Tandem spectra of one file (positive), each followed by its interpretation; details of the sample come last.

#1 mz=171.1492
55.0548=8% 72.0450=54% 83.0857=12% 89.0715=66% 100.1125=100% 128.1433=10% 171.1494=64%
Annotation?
Likely formula C9H18N2O ([M+H]+, ion C9H19N2O+). Eluted at 6.9 min.
Annotated peaks: m/z 55.0548 C4H7+ | m/z 72.0450 C3H6NO+ (loss of C6H13N) | m/z 83.0857 C6H11+ (loss of C3H8N2O) | m/z 89.0715 C3H9N2O+ (loss of C6H10) | m/z 100.1125 C6H14N+ (loss of C3H5NO) | m/z 128.1433 C8H18N+ (loss of HNCO) | m/z 171.1494 precursor

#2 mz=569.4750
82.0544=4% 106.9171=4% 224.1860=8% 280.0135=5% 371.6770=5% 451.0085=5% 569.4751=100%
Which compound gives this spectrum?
Unknown. Eluted at 7.4 min.

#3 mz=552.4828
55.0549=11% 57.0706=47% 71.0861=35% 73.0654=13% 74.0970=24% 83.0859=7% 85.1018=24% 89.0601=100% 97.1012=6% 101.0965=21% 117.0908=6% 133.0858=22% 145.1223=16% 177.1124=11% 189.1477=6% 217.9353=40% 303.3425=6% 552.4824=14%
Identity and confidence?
The ion is C30H66NO7+. Class: Organooxygen compounds. Eluted at 6.4 min.
Annotated peaks: m/z 55.0549 C4H7+ | m/z 57.0706 C4H9+ | m/z 71.0861 C5H11+ | m/z 73.0654 C4H9O+ | m/z 83.0859 C6H11+ | m/z 85.1018 C6H13+ | m/z 97.1012 C7H13+ | m/z 101.0965 C6H13O+ | m/z 117.0908 C6H13O2+ | m/z 145.1223 C8H17O2+ | m/z 552.4824 precursor

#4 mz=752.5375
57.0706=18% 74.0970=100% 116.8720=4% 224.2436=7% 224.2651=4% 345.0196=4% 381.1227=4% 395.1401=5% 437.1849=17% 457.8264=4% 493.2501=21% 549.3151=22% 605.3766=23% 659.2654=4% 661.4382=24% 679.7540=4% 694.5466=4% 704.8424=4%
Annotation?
No confident match or formula. Eluted at 7.0 min.

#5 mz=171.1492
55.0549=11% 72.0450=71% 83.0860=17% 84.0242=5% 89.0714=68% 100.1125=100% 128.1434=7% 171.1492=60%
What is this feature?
Likely formula C9H18N2O ([M+H]+, ion C9H19N2O+). Eluted at 7.2 min.
Annotated peaks: m/z 55.0549 C4H7+ | m/z 72.0450 C3H6NO+ (loss of C6H13N) | m/z 83.0860 C6H11+ (loss of C3H8N2O) | m/z 89.0714 C3H9N2O+ (loss of C6H10) | m/z 100.1125 C6H14N+ (loss of C3H5NO) | m/z 128.1434 C8H18N+ (loss of HNCO) | m/z 171.1492 precursor

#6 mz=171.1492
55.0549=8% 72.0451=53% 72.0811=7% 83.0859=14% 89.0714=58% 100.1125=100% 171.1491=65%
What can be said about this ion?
Likely formula C9H18N2O ([M+H]+, ion C9H19N2O+). Eluted at 7.0 min.
Annotated peaks: m/z 55.0549 C4H7+ | m/z 72.0451 C3H6NO+ (loss of C6H13N) | m/z 72.0811 C4H10N+ (loss of C5H9NO) | m/z 83.0859 C6H11+ (loss of C3H8N2O) | m/z 89.0714 C3H9N2O+ (loss of C6H10) | m/z 100.1125 C6H14N+ (loss of C3H5NO) | m/z 171.1491 precursor

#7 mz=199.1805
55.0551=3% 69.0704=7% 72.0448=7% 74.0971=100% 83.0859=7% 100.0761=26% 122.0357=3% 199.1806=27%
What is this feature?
The ion is C11H23N2O+. Class: Organic carbonic acids and derivatives. Eluted at 6.0 min.
Annotated peaks: m/z 69.0704 C5H9+ | m/z 72.0448 C3H6NO+ | m/z 74.0971 C4H12N+ | m/z 83.0859 C6H11+ | m/z 100.0761 C5H10NO+ (loss of C6H13N) | m/z 199.1806 precursor

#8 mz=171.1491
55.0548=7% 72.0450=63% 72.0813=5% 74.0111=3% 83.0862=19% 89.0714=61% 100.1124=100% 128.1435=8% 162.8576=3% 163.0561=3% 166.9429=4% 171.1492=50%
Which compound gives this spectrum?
Likely formula C9H18N2O ([M+H]+, ion C9H19N2O+). Eluted at 6.4 min.
Annotated peaks: m/z 55.0548 C4H7+ | m/z 72.0450 C3H6NO+ (loss of C6H13N) | m/z 72.0813 C4H10N+ (loss of C5H9NO) | m/z 83.0862 C6H11+ (loss of C3H8N2O) | m/z 89.0714 C3H9N2O+ (loss of C6H10) | m/z 100.1124 C6H14N+ (loss of C3H5NO) | m/z 128.1435 C8H18N+ (loss of HNCO) | m/z 171.1492 precursor

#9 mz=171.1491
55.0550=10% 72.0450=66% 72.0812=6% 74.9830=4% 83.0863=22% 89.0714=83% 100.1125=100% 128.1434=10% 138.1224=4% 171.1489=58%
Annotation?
Likely formula C9H18N2O ([M+H]+, ion C9H19N2O+). Eluted at 7.1 min.
Annotated peaks: m/z 55.0550 C4H7+ | m/z 72.0450 C3H6NO+ (loss of C6H13N) | m/z 72.0812 C4H10N+ (loss of C5H9NO) | m/z 83.0863 C6H11+ (loss of C3H8N2O) | m/z 89.0714 C3H9N2O+ (loss of C6H10) | m/z 100.1125 C6H14N+ (loss of C3H5NO) | m/z 128.1434 C8H18N+ (loss of HNCO) | m/z 171.1489 precursor

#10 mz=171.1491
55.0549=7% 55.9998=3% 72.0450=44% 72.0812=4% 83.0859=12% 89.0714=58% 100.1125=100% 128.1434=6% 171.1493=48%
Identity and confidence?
Likely formula C9H18N2O ([M+H]+, ion C9H19N2O+). Eluted at 6.7 min.
Annotated peaks: m/z 55.0549 C4H7+ | m/z 72.0450 C3H6NO+ (loss of C6H13N) | m/z 83.0859 C6H11+ (loss of C3H8N2O) | m/z 89.0714 C3H9N2O+ (loss of C6H10) | m/z 100.1125 C6H14N+ (loss of C3H5NO) | m/z 128.1434 C8H18N+ (loss of HNCO) | m/z 171.1493 precursor

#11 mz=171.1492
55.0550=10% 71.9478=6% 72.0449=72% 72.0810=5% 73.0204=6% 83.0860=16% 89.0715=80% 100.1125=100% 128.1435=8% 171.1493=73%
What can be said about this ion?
Likely formula C9H18N2O ([M+H]+, ion C9H19N2O+). Eluted at 7.3 min.
Annotated peaks: m/z 55.0550 C4H7+ | m/z 72.0449 C3H6NO+ (loss of C6H13N) | m/z 72.0810 C4H10N+ (loss of C5H9NO) | m/z 83.0860 C6H11+ (loss of C3H8N2O) | m/z 89.0715 C3H9N2O+ (loss of C6H10) | m/z 100.1125 C6H14N+ (loss of C3H5NO) | m/z 128.1435 C8H18N+ (loss of HNCO) | m/z 171.1493 precursor

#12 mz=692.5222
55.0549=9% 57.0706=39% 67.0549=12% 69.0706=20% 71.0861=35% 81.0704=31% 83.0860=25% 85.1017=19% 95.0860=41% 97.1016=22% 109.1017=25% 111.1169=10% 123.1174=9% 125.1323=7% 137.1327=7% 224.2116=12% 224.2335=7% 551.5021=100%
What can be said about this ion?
phosphatidylethanolamine; PE 32:0; C37H74NO8P; [M+H]+. Eluted at 6.1 min.
Annotated peaks: m/z 55.0549 C4H7+ | m/z 57.0706 C4H9+ | m/z 67.0549 C5H7+ | m/z 69.0706 C5H9+ | m/z 71.0861 C5H11+ | m/z 81.0704 C6H9+ | m/z 83.0860 C6H11+ | m/z 85.1017 C6H13+ | m/z 95.0860 C7H11+ | m/z 97.1016 C7H13+ | m/z 109.1017 C8H13+ | m/z 111.1169 C8H15+ | m/z 123.1174 C9H15+ | m/z 125.1323 C9H17+ | m/z 137.1327 C10H17+

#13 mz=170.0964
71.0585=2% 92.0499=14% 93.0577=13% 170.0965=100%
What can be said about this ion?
The ion is C12H12N+. Eluted at 6.5 min.
Annotated peaks: m/z 92.0499 C6H6N+ (loss of C6H6) | m/z 93.0577 C6H7N+• | m/z 170.0965 precursor

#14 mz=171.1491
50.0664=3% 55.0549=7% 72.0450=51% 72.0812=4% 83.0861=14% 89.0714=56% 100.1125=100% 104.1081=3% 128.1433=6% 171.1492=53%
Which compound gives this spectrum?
Likely formula C9H18N2O ([M+H]+, ion C9H19N2O+). Eluted at 6.5 min.
Annotated peaks: m/z 55.0549 C4H7+ | m/z 72.0450 C3H6NO+ (loss of C6H13N) | m/z 72.0812 C4H10N+ (loss of C5H9NO) | m/z 83.0861 C6H11+ (loss of C3H8N2O) | m/z 89.0714 C3H9N2O+ (loss of C6H10) | m/z 100.1125 C6H14N+ (loss of C3H5NO) | m/z 128.1433 C8H18N+ (loss of HNCO) | m/z 171.1492 precursor

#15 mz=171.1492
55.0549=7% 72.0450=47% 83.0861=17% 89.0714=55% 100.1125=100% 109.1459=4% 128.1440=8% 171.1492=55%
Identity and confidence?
Likely formula C9H18N2O ([M+H]+, ion C9H19N2O+). Eluted at 6.8 min.
Annotated peaks: m/z 55.0549 C4H7+ | m/z 72.0450 C3H6NO+ (loss of C6H13N) | m/z 83.0861 C6H11+ (loss of C3H8N2O) | m/z 89.0714 C3H9N2O+ (loss of C6H10) | m/z 100.1125 C6H14N+ (loss of C3H5NO) | m/z 128.1440 C8H18N+ (loss of HNCO) | m/z 171.1492 precursor

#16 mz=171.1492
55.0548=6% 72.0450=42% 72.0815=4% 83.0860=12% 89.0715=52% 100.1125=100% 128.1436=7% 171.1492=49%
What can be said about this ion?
Likely formula C9H18N2O ([M+H]+, ion C9H19N2O+). Eluted at 6.7 min.
Annotated peaks: m/z 55.0548 C4H7+ | m/z 72.0450 C3H6NO+ (loss of C6H13N) | m/z 72.0815 C4H10N+ (loss of C5H9NO) | m/z 83.0860 C6H11+ (loss of C3H8N2O) | m/z 89.0715 C3H9N2O+ (loss of C6H10) | m/z 100.1125 C6H14N+ (loss of C3H5NO) | m/z 128.1436 C8H18N+ (loss of HNCO) | m/z 171.1492 precursor

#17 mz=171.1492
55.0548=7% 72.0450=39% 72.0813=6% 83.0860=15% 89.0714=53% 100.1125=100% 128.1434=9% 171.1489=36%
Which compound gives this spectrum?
Likely formula C9H18N2O ([M+H]+, ion C9H19N2O+). Eluted at 6.6 min.
Annotated peaks: m/z 55.0548 C4H7+ | m/z 72.0450 C3H6NO+ (loss of C6H13N) | m/z 72.0813 C4H10N+ (loss of C5H9NO) | m/z 83.0860 C6H11+ (loss of C3H8N2O) | m/z 89.0714 C3H9N2O+ (loss of C6H10) | m/z 100.1125 C6H14N+ (loss of C3H5NO) | m/z 128.1434 C8H18N+ (loss of HNCO) | m/z 171.1489 precursor

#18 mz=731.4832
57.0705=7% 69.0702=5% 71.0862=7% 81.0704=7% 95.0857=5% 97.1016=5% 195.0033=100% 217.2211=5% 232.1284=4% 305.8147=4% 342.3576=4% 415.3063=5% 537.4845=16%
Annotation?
Likely formula C37H73O10P ([M+Na]+, ion C37H73NaO10P+). Eluted at 5.9 min.
Annotated peaks: m/z 57.0705 C4H9+ | m/z 69.0702 C5H9+ | m/z 71.0862 C5H11+ | m/z 81.0704 C6H9+ | m/z 95.0857 C7H11+ | m/z 97.1016 C7H13+ | m/z 195.0033 C3H9NaO6P+ | m/z 415.3063 C23H43O6+

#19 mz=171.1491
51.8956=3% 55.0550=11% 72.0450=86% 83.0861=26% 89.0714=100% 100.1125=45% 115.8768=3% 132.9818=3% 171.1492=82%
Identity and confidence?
Likely formula C9H18N2O ([M+H]+, ion C9H19N2O+). Eluted at 6.1 min.
Annotated peaks: m/z 55.0550 C4H7+ | m/z 72.0450 C3H6NO+ (loss of C6H13N) | m/z 83.0861 C6H11+ (loss of C3H8N2O) | m/z 89.0714 C3H9N2O+ (loss of C6H10) | m/z 100.1125 C6H14N+ (loss of C3H5NO) | m/z 171.1492 precursor

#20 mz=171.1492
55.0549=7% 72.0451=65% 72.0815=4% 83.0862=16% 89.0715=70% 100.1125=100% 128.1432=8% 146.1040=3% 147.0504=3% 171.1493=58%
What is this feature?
Likely formula C9H18N2O ([M+H]+, ion C9H19N2O+). Eluted at 6.3 min.
Annotated peaks: m/z 55.0549 C4H7+ | m/z 72.0451 C3H6NO+ (loss of C6H13N) | m/z 72.0815 C4H10N+ (loss of C5H9NO) | m/z 83.0862 C6H11+ (loss of C3H8N2O) | m/z 89.0715 C3H9N2O+ (loss of C6H10) | m/z 100.1125 C6H14N+ (loss of C3H5NO) | m/z 128.1432 C8H18N+ (loss of HNCO) | m/z 171.1493 precursor

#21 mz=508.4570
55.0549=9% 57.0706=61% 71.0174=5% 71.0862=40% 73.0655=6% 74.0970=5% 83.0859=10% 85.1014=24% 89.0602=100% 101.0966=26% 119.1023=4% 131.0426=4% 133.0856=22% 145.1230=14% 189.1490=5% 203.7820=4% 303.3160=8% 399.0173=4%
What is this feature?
Likely formula C28H58O6 ([M+NH4]+, ion C28H62NO6+). Class: Organooxygen compounds. Eluted at 6.6 min.
Possible structures for C28H58O6 [M+NH4]+ (probability): 2-[2-[2-[2-(2-octadecoxyethoxy)ethoxy]ethoxy]ethoxy]ethanol, CCCCCCCCCCCCCCCCCCOCCOCCOCCOCCOCCO 0.49 | other 0.51
Annotated peaks: m/z 55.0549 C4H7+ | m/z 57.0706 C4H9+ | m/z 71.0862 C5H11+ | m/z 73.0655 C4H9O+ | m/z 83.0859 C6H11+ | m/z 85.1014 C6H13+ | m/z 101.0966 C6H13O+ | m/z 145.1230 C8H17O2+ | m/z 189.1490 C10H21O3+

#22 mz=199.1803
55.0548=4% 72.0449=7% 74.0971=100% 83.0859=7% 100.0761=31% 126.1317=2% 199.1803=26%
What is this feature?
Likely formula C11H22N2O ([M+H]+, ion C11H23N2O+). Class: Organic carbonic acids and derivatives. Eluted at 5.9 min.
Possible structures for C11H22N2O [M+H]+ (probability): 3-cyclohexyl-1,1-diethylurea, CCN(CC)C(=O)NC1CCCCC1 0.20 | other 0.80
Annotated peaks: m/z 72.0449 C3H6NO+ | m/z 74.0971 C4H12N+ | m/z 83.0859 C6H11+ | m/z 100.0761 C5H10NO+ (loss of C6H13N) | m/z 199.1803 precursor

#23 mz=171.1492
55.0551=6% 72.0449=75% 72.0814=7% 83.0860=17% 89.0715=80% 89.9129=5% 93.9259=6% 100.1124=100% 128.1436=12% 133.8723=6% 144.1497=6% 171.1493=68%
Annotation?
Likely formula C9H18N2O ([M+H]+, ion C9H19N2O+). Eluted at 7.3 min.
Annotated peaks: m/z 55.0551 C4H7+ | m/z 72.0449 C3H6NO+ (loss of C6H13N) | m/z 72.0814 C4H10N+ (loss of C5H9NO) | m/z 83.0860 C6H11+ (loss of C3H8N2O) | m/z 89.0715 C3H9N2O+ (loss of C6H10) | m/z 100.1124 C6H14N+ (loss of C3H5NO) | m/z 128.1436 C8H18N+ (loss of HNCO) | m/z 171.1493 precursor

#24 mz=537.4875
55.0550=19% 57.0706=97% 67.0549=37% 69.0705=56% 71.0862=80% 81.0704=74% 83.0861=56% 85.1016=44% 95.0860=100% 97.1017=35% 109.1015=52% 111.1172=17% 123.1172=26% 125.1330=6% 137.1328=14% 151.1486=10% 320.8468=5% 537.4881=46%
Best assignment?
Tentative composition C34H65O4+. Eluted at 6.0 min.
Annotated peaks: m/z 55.0550 C4H7+ | m/z 57.0706 C4H9+ | m/z 67.0549 C5H7+ | m/z 69.0705 C5H9+ | m/z 71.0862 C5H11+ | m/z 81.0704 C6H9+ | m/z 83.0861 C6H11+ | m/z 85.1016 C6H13+ | m/z 95.0860 C7H11+ | m/z 97.1017 C7H13+ | m/z 109.1015 C8H13+ | m/z 111.1172 C8H15+ | m/z 123.1172 C9H15+ | m/z 125.1330 C9H17+ | m/z 137.1328 C10H17+ | m/z 151.1486 C11H19+ | m/z 537.4881 precursor

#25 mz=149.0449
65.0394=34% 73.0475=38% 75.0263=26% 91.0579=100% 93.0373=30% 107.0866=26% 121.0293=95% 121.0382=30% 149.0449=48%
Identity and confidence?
Not annotated. Eluted at 6.0 min.

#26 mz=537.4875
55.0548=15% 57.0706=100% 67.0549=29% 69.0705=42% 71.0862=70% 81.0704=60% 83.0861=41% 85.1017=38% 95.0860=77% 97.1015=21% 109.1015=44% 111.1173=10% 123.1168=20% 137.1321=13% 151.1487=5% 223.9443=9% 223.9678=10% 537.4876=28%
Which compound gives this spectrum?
Tentative composition C34H65O4+. Eluted at 5.9 min.
Annotated peaks: m/z 55.0548 C4H7+ | m/z 57.0706 C4H9+ | m/z 67.0549 C5H7+ | m/z 69.0705 C5H9+ | m/z 71.0862 C5H11+ | m/z 81.0704 C6H9+ | m/z 83.0861 C6H11+ | m/z 85.1017 C6H13+ | m/z 95.0860 C7H11+ | m/z 97.1015 C7H13+ | m/z 109.1015 C8H13+ | m/z 111.1173 C8H15+ | m/z 123.1168 C9H15+ | m/z 137.1321 C10H17+ | m/z 151.1487 C11H19+ | m/z 537.4876 precursor

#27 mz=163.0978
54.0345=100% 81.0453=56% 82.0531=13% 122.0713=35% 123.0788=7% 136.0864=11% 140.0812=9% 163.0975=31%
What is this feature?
The ion is C8H11N4+. Eluted at 7.0 min.
Annotated peaks: m/z 54.0345 C3H4N+ | m/z 81.0453 C4H5N2+ (loss of C4H6N2) | m/z 122.0713 C6H8N3+ (loss of C2H3N) | m/z 136.0864 C7H10N3+ (loss of HCN) | m/z 163.0975 precursor

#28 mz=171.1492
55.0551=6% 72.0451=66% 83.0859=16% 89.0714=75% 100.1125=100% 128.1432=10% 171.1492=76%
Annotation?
Likely formula C9H18N2O ([M+H]+, ion C9H19N2O+). Eluted at 7.4 min.
Annotated peaks: m/z 55.0551 C4H7+ | m/z 72.0451 C3H6NO+ (loss of C6H13N) | m/z 83.0859 C6H11+ (loss of C3H8N2O) | m/z 89.0714 C3H9N2O+ (loss of C6H10) | m/z 100.1125 C6H14N+ (loss of C3H5NO) | m/z 128.1432 C8H18N+ (loss of HNCO) | m/z 171.1492 precursor

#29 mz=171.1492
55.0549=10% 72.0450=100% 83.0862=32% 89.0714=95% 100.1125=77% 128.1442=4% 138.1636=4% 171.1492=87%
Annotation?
Likely formula C9H18N2O ([M+H]+, ion C9H19N2O+). Eluted at 6.2 min.
Annotated peaks: m/z 55.0549 C4H7+ | m/z 72.0450 C3H6NO+ (loss of C6H13N) | m/z 83.0862 C6H11+ (loss of C3H8N2O) | m/z 89.0714 C3H9N2O+ (loss of C6H10) | m/z 100.1125 C6H14N+ (loss of C3H5NO) | m/z 128.1442 C8H18N+ (loss of HNCO) | m/z 171.1492 precursor

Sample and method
Listed for the study as a whole: Botrytis cinerea, Bacillus subtilis
Acquired on: Q Exactive HF
Sample: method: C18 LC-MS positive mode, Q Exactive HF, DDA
Data set: Botrytis-Bacillus - Interaction
Accession: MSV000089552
